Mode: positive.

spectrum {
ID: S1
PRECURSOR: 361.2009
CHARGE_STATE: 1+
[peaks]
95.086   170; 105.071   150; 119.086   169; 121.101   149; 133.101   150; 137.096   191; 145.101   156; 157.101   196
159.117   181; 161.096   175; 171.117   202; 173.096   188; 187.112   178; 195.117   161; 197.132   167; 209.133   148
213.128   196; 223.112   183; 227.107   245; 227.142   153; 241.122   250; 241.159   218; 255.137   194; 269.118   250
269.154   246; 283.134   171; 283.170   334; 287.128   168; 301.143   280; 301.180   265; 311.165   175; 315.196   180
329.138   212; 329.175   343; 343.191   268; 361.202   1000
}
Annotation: Ion formula C21H29O5+; adduct and structure open. Retention 576 s.
Annotated peaks: 361.202 = C21H29O5+ (precursor); 343.191 = C21H27O4+ (H2O lost); 329.175 = C20H25O4+ (CH4O lost); 315.196 = C20H27O3+ (CH2O2 lost); 311.165 = C20H23O3+ (CH6O2 lost); 301.180 = C19H25O3+ (C2H4O2 lost); 301.143 = C18H21O4+ (C3H8O lost); 287.128 = C17H19O4+ (C4H10O lost); 283.170 = C19H23O2+ (C2H6O3 lost); 283.134 = C18H19O3+ (C3H10O2 lost); 269.154 = C18H21O2+ (C3H8O3 lost); 241.159 = C17H21O+; 241.122 = C16H17O2+; 227.107 = C15H15O2+; 213.128 = C15H17O+; 209.133 = C16H17+; 197.132 = C15H17+; 195.117 = C15H15+; 187.112 = C13H15O+; 173.096 = C12H13O+; 171.117 = C13H15+; 161.096 = C11H13O+; 159.117 = C12H15+; 157.101 = C12H13+; 145.101 = C11H13+; 137.096 = C9H13O+; 133.101 = C10H13+; 121.101 = C9H13+; 119.086 = C9H11+; 105.071 = C8H9+; 95.086 = C7H11+

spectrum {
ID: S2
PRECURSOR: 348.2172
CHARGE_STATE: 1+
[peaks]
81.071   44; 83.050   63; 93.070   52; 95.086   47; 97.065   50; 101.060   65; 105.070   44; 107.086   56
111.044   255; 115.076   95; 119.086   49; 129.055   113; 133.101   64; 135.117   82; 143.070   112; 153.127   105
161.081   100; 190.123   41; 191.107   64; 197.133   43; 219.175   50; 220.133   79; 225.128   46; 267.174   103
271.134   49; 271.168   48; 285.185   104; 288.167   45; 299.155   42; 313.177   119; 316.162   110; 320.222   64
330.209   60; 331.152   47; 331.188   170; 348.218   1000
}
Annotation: Ion formula C20H30NO4+; adduct and structure open. Retention 580 s.
Annotated peaks: 348.218 = C20H30NO4+ (precursor); 330.209 = C20H28NO3+ (H2O lost); 285.185 = C19H25O2+ (CH5NO2 lost); 271.134 = C17H19O3+ (C3H11NO lost); 267.174 = C19H23O+ (CH7NO3 lost); 220.133 = C13H18NO2+; 219.175 = C15H23O+; 197.133 = C15H17+; 191.107 = C12H15O2+; 190.123 = C12H16NO+; 161.081 = C7H13O4+; 153.127 = C10H17O+; 143.070 = C7H11O3+; 135.117 = C10H15+; 133.101 = C10H13+; 129.055 = C6H9O3+; 119.086 = C9H11+; 115.076 = C6H11O2+; 111.044 = C6H7O2+; 107.086 = C8H11+; 105.070 = C8H9+; 101.060 = C5H9O2+; 97.065 = C6H9O+; 95.086 = C7H11+; 93.070 = C7H9+; 83.050 = C5H7O+; 81.071 = C6H9+

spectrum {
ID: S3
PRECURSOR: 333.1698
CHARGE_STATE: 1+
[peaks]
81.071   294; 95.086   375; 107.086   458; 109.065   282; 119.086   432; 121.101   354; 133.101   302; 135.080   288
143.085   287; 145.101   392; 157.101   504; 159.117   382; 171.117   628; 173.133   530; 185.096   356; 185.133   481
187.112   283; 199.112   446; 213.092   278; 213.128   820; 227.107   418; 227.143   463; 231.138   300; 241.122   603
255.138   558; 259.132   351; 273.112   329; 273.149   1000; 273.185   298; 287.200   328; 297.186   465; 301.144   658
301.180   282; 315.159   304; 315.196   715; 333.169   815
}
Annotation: Ion formula C19H25O5+; adduct and structure open. Retention 576 s.
Annotated peaks: 333.169 = C19H25O5+ (precursor); 301.144 = C18H21O4+ (CH4O lost); 273.149 = C17H21O3+ (C2H4O2 lost); 273.112 = C16H17O4+ (C3H8O lost); 255.138 = C17H19O2+ (C2H6O3 lost); 241.122 = C16H17O2+ (C3H8O3 lost); 227.143 = C16H19O+; 227.107 = C15H15O2+; 213.128 = C15H17O+; 213.092 = C14H13O2+; 199.112 = C14H15O+; 187.112 = C13H15O+; 185.133 = C14H17+; 185.096 = C13H13O+; 173.133 = C13H17+; 171.117 = C13H15+; 159.117 = C12H15+; 157.101 = C12H13+; 145.101 = C11H13+; 143.085 = C11H11+; 135.080 = C9H11O+; 133.101 = C10H13+; 121.101 = C9H13+; 119.086 = C9H11+; 109.065 = C7H9O+; 107.086 = C8H11+; 95.086 = C7H11+; 81.071 = C6H9+

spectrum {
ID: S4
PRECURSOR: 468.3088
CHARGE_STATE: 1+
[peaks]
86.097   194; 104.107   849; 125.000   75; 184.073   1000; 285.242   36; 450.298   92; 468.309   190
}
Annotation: lysophosphatidylcholine; LPC 14:0; C22H46NO7P; [M+H]+. Retention 582 s.
Annotated peaks: 468.309 = C22H47NO7P+ (precursor); 450.298 = C22H45NO6P+ (H2O lost); 184.073 = C5H15NO4P+; 125.000 = C2H6O4P+; 104.107 = C5H14NO+; 86.097 = C5H12N+

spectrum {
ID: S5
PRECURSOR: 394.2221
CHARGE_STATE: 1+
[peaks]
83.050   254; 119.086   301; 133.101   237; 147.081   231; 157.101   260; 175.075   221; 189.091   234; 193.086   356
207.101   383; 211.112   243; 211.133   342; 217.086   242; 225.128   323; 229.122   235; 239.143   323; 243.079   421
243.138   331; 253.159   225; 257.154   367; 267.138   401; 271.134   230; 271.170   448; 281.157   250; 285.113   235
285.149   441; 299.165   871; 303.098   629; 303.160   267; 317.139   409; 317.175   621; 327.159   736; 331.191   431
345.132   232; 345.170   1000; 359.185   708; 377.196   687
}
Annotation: C21H32NO6+; most likely C21H28O6 as [M+NH4]+. No structure assigned. Retention 569 s.
Annotated peaks: 377.196 = C21H29O6+ (NH3 lost); 345.170 = C20H25O5+ (CH7NO lost); 331.191 = C20H27O4+ (CH5NO2 lost); 327.159 = C20H23O4+ (CH9NO2 lost); 317.175 = C19H25O4+ (C2H7NO2 lost); 317.139 = C18H21O5+ (C3H11NO lost); 303.160 = C18H23O4+ (C3H9NO2 lost); 299.165 = C19H23O3+ (C2H9NO3 lost); 285.149 = C18H21O3+; 271.170 = C18H23O2+; 267.138 = C18H19O2+; 257.154 = C17H21O2+; 253.159 = C18H21O+; 217.086 = C13H13O3+; 211.133 = C12H19O3+; 211.112 = C15H15O+; 207.101 = C12H15O3+; 193.086 = C11H13O3+; 189.091 = C12H13O2+; 157.101 = C12H13+; 147.081 = C10H11O+; 133.101 = C10H13+; 119.086 = C9H11+; 83.050 = C5H7O+

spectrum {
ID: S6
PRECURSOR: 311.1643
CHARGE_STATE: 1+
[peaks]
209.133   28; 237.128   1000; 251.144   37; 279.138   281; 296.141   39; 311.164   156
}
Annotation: Ion formula C20H23O3+; adduct and structure open. Retention 578 s.
Annotated peaks: 311.164 = C20H23O3+ (precursor); 279.138 = C19H19O2+ (CH4O lost); 237.128 = C17H17O+ (C3H6O2 lost)

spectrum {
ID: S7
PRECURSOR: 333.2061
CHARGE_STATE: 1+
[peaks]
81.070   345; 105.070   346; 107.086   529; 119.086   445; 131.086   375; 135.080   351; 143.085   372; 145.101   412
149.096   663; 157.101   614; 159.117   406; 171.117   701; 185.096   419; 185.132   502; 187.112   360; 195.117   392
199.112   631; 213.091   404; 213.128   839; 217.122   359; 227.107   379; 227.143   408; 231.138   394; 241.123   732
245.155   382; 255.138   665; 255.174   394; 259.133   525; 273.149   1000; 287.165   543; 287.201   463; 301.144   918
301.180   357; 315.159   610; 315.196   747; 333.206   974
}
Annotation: Ion formula C20H29O4+; adduct and structure open. Retention 568 s.
Annotated peaks: 333.206 = C20H29O4+ (precursor); 315.196 = C20H27O3+ (H2O lost); 301.180 = C19H25O3+ (CH4O lost); 287.201 = C19H27O2+ (CH2O2 lost); 287.165 = C18H23O3+ (C2H6O lost); 273.149 = C17H21O3+ (C3H8O lost); 259.133 = C16H19O3+ (C4H10O lost); 255.138 = C17H19O2+ (C3H10O2 lost); 245.155 = C16H21O2+ (C4H8O2 lost); 227.143 = C16H19O+; 217.122 = C14H17O2+; 213.128 = C15H17O+; 199.112 = C14H15O+; 187.112 = C13H15O+; 185.132 = C14H17+; 185.096 = C13H13O+; 171.117 = C13H15+; 159.117 = C12H15+; 157.101 = C12H13+; 149.096 = C10H13O+; 145.101 = C11H13+; 143.085 = C11H11+; 135.080 = C9H11O+; 131.086 = C10H11+; 119.086 = C9H11+; 107.086 = C8H11+; 105.070 = C8H9+; 81.070 = C6H9+

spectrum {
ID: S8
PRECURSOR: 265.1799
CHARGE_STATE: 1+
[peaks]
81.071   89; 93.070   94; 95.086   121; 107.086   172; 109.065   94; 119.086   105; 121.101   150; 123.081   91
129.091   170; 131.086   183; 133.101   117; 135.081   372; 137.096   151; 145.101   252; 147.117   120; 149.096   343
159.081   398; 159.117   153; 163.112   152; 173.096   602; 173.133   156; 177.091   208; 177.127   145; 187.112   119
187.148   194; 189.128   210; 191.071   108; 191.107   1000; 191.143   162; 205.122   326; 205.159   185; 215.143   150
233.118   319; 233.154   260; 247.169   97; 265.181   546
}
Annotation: Ion formula C16H25O3+; adduct and structure open. Retention 575 s.
Annotated peaks: 265.181 = C16H25O3+ (precursor); 247.169 = C16H23O2+ (H2O lost); 233.154 = C15H21O2+ (CH4O lost); 215.143 = C15H19O+ (CH6O2 lost); 205.159 = C14H21O+ (C2H4O2 lost); 205.122 = C13H17O2+ (C3H8O lost); 191.143 = C13H19O+ (C3H6O2 lost); 191.107 = C12H15O2+ (C4H10O lost); 189.128 = C13H17O+ (C3H8O2 lost); 187.148 = C14H19+ (C2H6O3 lost); 187.112 = C13H15O+ (C3H10O2 lost); 177.127 = C12H17O+ (C4H8O2 lost); 177.091 = C11H13O2+ (C5H12O lost); 173.133 = C13H17+ (C3H8O3 lost); 163.112 = C11H15O+; 159.117 = C12H15+; 149.096 = C10H13O+; 147.117 = C11H15+; 145.101 = C11H13+; 137.096 = C9H13O+; 135.081 = C9H11O+; 133.101 = C10H13+; 131.086 = C10H11+; 129.091 = C7H13O2+; 123.081 = C8H11O+; 121.101 = C9H13+; 119.086 = C9H11+; 109.065 = C7H9O+; 107.086 = C8H11+; 95.086 = C7H11+; 93.070 = C7H9+; 81.071 = C6H9+

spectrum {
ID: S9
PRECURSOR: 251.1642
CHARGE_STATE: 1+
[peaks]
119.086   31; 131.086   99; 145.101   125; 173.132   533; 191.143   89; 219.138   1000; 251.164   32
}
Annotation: C15H23O3+; most likely C15H22O3 as [M+H]+. No structure assigned. Retention 574 s.
Annotated peaks: 251.164 = C15H23O3+ (precursor); 219.138 = C14H19O2+ (CH4O lost); 191.143 = C13H19O+ (C2H4O2 lost); 173.132 = C13H17+ (C2H6O3 lost); 145.101 = C11H13+; 131.086 = C10H11+
Possible structures for C15H22O3 [M+H]+ (probability): C=C1C2CCC(C)(C)C1CCC(=O)C2C(=O)OC (6%); 3-(2-adamantyl)-2-(methoxymethyl)prop-2-enoic acid, COCC(=CC1C2CC3CC(C2)CC1C3)C(=O)O (4%); not listed (90%)

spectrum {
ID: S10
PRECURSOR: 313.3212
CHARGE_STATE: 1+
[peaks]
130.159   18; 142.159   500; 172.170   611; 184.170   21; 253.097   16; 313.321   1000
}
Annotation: C19H41N2O+; most likely C19H40N2O as [M+H]+. No structure assigned. Likely class: Carboxylic acids and derivatives. Retention 571 s.
Annotated peaks: 313.321 = C19H41N2O+ (precursor); 172.170 = C10H22NO+; 142.159 = C9H20N+
Possible structures for C19H40N2O [M+H]+ (probability): CCCCCCCCNCCC(=O)NCCCCCCCC (in silico) (10%); not listed (90%)

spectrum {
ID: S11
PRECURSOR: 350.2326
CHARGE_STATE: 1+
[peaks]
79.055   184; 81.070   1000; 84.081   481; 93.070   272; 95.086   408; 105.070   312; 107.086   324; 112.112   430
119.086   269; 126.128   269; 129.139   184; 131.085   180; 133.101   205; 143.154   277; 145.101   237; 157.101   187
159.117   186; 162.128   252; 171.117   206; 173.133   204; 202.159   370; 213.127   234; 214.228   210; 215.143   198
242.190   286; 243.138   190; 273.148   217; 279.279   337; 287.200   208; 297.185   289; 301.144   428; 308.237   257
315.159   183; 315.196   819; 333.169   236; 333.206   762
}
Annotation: Ion formula C20H32NO4+; adduct and structure open. Retention 571 s.
Annotated peaks: 333.206 = C20H29O4+ (NH3 lost); 315.196 = C20H27O3+ (H2O + NH3 lost); 215.143 = C15H19O+; 202.159 = C14H20N+; 173.133 = C13H17+; 171.117 = C13H15+; 162.128 = C11H16N+; 159.117 = C12H15+; 157.101 = C12H13+; 145.101 = C11H13+; 133.101 = C10H13+; 131.085 = C10H11+; 119.086 = C9H11+; 107.086 = C8H11+; 105.070 = C8H9+; 95.086 = C7H11+; 93.070 = C7H9+; 81.070 = C6H9+; 79.055 = C6H7+

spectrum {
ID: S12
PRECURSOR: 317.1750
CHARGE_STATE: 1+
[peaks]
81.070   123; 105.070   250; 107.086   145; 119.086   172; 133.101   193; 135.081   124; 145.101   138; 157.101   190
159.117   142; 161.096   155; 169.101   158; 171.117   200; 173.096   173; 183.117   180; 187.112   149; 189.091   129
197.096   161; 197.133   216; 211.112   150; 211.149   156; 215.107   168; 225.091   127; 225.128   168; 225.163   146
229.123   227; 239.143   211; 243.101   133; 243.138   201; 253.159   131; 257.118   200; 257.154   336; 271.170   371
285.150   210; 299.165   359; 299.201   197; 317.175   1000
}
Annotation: Ion formula C19H25O4+; adduct and structure open. Retention 569 s.
Annotated peaks: 317.175 = C19H25O4+ (precursor); 299.165 = C19H23O3+ (H2O lost); 285.150 = C18H21O3+ (CH4O lost); 271.170 = C18H23O2+ (CH2O2 lost); 257.154 = C17H21O2+ (C2H4O2 lost); 257.118 = C16H17O3+ (C3H8O lost); 253.159 = C18H21O+ (CH2O2 + H2O lost); 239.143 = C17H19O+ (C2H6O3 lost); 229.123 = C15H17O2+ (C4H8O2 lost); 225.128 = C16H17O+ (C3H8O3 lost); 215.107 = C14H15O2+; 211.149 = C16H19+; 211.112 = C15H15O+; 197.133 = C15H17+; 197.096 = C14H13O+; 187.112 = C13H15O+; 183.117 = C14H15+; 173.096 = C12H13O+; 171.117 = C13H15+; 169.101 = C13H13+; 161.096 = C11H13O+; 159.117 = C12H15+; 157.101 = C12H13+; 145.101 = C11H13+; 135.081 = C9H11O+; 133.101 = C10H13+; 119.086 = C9H11+; 107.086 = C8H11+; 105.070 = C8H9+; 81.070 = C6H9+

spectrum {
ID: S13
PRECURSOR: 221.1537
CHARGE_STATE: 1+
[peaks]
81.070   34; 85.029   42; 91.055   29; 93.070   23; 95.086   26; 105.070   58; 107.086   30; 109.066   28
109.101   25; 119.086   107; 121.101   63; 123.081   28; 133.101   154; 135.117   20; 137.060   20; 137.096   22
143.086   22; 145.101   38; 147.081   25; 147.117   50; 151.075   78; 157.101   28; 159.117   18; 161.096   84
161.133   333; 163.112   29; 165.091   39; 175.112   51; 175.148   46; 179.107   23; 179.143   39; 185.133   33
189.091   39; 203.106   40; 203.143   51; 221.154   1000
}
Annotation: Ion formula C14H21O2+; adduct and structure open. Retention 577 s.
Annotated peaks: 221.154 = C14H21O2+ (precursor); 203.143 = C14H19O+ (H2O lost); 185.133 = C14H17+ (2 H2O lost); 179.143 = C12H19O+ (C2H2O lost); 179.107 = C11H15O2+ (C3H6 lost); 175.148 = C13H19+ (CH2O2 lost); 175.112 = C12H15O+ (C2H6O lost); 165.091 = C10H13O2+ (C4H8 lost); 163.112 = C11H15O+ (C3H6O lost); 161.133 = C12H17+ (C2H4O2 lost); 161.096 = C11H13O+ (C3H8O lost); 159.117 = C12H15+ (C2H6O2 lost); 157.101 = C12H13+ (C2H8O2 lost); 151.075 = C9H11O2+ (C5H10 lost); 147.117 = C11H15+ (C3H6O2 lost); 147.081 = C10H11O+ (C4H10O lost); 145.101 = C11H13+ (C3H8O2 lost); 143.086 = C11H11+ (C3H10O2 lost); 137.096 = C9H13O+ (C5H8O lost); 137.060 = C8H9O2+ (C6H12 lost); 135.117 = C10H15+ (C4H6O2 lost); 133.101 = C10H13+ (C4H8O2 lost); 123.081 = C8H11O+ (C6H10O lost); 121.101 = C9H13+; 119.086 = C9H11+; 109.101 = C8H13+; 109.066 = C7H9O+; 107.086 = C8H11+; 105.070 = C8H9+; 95.086 = C7H11+; 93.070 = C7H9+; 91.055 = C7H7+; 85.029 = C4H5O2+; 81.070 = C6H9+

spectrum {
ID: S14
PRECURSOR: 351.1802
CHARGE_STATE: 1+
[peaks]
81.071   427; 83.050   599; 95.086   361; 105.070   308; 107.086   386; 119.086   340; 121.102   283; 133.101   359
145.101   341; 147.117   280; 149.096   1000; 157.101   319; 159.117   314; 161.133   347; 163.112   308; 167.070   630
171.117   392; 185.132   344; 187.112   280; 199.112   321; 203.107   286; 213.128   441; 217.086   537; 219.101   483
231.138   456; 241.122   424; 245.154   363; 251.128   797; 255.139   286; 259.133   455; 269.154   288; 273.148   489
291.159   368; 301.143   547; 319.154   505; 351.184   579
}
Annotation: Ion formula C19H27O6+; adduct and structure open. Retention 572 s.
Annotated peaks: 351.184 = C19H27O6+ (precursor); 291.159 = C17H23O4+ (C2H4O2 lost); 269.154 = C18H21O2+ (CH6O4 lost); 259.133 = C16H19O3+ (C3H8O3 lost); 255.139 = C17H19O2+ (C2H8O4 lost); 245.154 = C16H21O2+; 241.122 = C16H17O2+; 231.138 = C15H19O2+; 219.101 = C13H15O3+; 217.086 = C13H13O3+; 213.128 = C15H17O+; 203.107 = C13H15O2+; 199.112 = C14H15O+; 187.112 = C13H15O+; 185.132 = C14H17+; 171.117 = C13H15+; 167.070 = C9H11O3+; 163.112 = C11H15O+; 161.133 = C12H17+; 159.117 = C12H15+; 157.101 = C12H13+; 149.096 = C10H13O+; 147.117 = C11H15+; 145.101 = C11H13+; 133.101 = C10H13+; 121.102 = C9H13+; 119.086 = C9H11+; 107.086 = C8H11+; 105.070 = C8H9+; 95.086 = C7H11+; 83.050 = C5H7O+; 81.071 = C6H9+

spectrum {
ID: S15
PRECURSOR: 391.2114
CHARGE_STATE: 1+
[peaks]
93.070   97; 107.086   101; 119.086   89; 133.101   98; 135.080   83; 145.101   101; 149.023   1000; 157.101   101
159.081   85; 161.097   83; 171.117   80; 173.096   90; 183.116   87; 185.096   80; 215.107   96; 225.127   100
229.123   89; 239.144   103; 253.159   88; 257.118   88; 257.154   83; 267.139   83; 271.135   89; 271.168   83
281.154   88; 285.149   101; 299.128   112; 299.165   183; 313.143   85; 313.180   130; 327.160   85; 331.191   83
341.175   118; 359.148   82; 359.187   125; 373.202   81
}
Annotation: Ion formula C22H31O6+; adduct and structure open. Retention 577 s.
Annotated peaks: 373.202 = C22H29O5+ (H2O lost); 359.187 = C21H27O5+ (CH4O lost); 341.175 = C21H25O4+ (CH6O2 lost); 331.191 = C20H27O4+ (C2H4O2 lost); 327.160 = C20H23O4+ (C2H8O2 lost); 313.180 = C20H25O3+ (C2H6O3 lost); 299.165 = C19H23O3+ (C3H8O3 lost); 285.149 = C18H21O3+; 281.154 = C19H21O2+; 257.154 = C17H21O2+; 257.118 = C16H17O3+; 253.159 = C18H21O+; 239.144 = C17H19O+; 229.123 = C15H17O2+; 225.127 = C16H17O+; 215.107 = C14H15O2+; 185.096 = C13H13O+; 173.096 = C12H13O+; 171.117 = C13H15+; 161.097 = C11H13O+; 159.081 = C11H11O+; 157.101 = C12H13+; 149.023 = C8H5O3+; 145.101 = C11H13+; 135.080 = C9H11O+; 133.101 = C10H13+; 119.086 = C9H11+; 107.086 = C8H11+; 93.070 = C7H9+

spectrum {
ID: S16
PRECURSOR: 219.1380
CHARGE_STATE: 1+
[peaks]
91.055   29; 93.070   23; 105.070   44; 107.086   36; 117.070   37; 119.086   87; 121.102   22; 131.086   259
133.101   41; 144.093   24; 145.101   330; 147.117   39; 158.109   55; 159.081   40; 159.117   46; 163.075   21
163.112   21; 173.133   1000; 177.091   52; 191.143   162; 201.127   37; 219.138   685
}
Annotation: Ion formula C14H19O2+; adduct and structure open. Retention 574 s.
Annotated peaks: 219.138 = C14H19O2+ (precursor); 191.143 = C13H19O+ (CO lost); 177.091 = C11H13O2+ (C3H6 lost); 173.133 = C13H17+ (CH2O2 lost); 159.117 = C12H15+ (C2H4O2 lost); 159.081 = C11H11O+ (C3H8O lost); 145.101 = C11H13+ (C3H6O2 lost); 133.101 = C10H13+ (C4H6O2 lost); 131.086 = C10H11+ (C4H8O2 lost); 119.086 = C9H11+; 105.070 = C8H9+

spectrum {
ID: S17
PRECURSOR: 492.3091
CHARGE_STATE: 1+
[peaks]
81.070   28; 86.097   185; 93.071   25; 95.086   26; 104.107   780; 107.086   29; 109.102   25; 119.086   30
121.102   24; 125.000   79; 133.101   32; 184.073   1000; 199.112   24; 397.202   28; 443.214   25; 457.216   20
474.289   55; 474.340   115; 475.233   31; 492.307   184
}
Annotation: lysophosphatidylcholine; LPC 16:2; C24H46NO7P; [M+H]+. Retention 573 s.
Annotated peaks: 492.307 = C24H47NO7P+ (precursor); 184.073 = C5H15NO4P+; 125.000 = C2H6O4P+; 104.107 = C5H14NO+; 86.097 = C5H12N+

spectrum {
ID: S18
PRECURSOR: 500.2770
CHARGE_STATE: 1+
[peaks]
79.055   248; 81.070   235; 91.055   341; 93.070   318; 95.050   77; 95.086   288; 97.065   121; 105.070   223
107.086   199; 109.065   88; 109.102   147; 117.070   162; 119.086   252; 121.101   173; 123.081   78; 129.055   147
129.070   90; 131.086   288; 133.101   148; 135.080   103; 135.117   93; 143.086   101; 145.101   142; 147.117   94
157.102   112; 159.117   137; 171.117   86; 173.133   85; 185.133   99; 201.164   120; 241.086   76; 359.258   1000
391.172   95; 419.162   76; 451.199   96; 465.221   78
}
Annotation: Lipid: LPE 20:5 (C25H42NO7P, [M+H]+). Double-bond position and branching are not determined. Retention 580 s.
Annotated peaks: 359.258 = C23H35O3+; 241.086 = C15H13O3+; 201.164 = C15H21+; 185.133 = C14H17+; 173.133 = C13H17+; 171.117 = C13H15+; 159.117 = C12H15+; 157.102 = C12H13+; 147.117 = C11H15+; 145.101 = C11H13+; 143.086 = C11H11+; 135.117 = C10H15+; 135.080 = C9H11O+; 133.101 = C10H13+; 131.086 = C10H11+; 129.070 = C10H9+; 129.055 = C6H9O3+; 123.081 = C8H11O+; 121.101 = C9H13+; 119.086 = C9H11+; 117.070 = C9H9+; 109.102 = C8H13+; 109.065 = C7H9O+; 107.086 = C8H11+; 105.070 = C8H9+; 97.065 = C6H9O+; 95.086 = C7H11+; 95.050 = C6H7O+; 93.070 = C7H9+; 91.055 = C7H7+; 81.070 = C6H9+; 79.055 = C6H7+

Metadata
Source given for the study: environmental samples
MS platform: Q Exactive
Preparation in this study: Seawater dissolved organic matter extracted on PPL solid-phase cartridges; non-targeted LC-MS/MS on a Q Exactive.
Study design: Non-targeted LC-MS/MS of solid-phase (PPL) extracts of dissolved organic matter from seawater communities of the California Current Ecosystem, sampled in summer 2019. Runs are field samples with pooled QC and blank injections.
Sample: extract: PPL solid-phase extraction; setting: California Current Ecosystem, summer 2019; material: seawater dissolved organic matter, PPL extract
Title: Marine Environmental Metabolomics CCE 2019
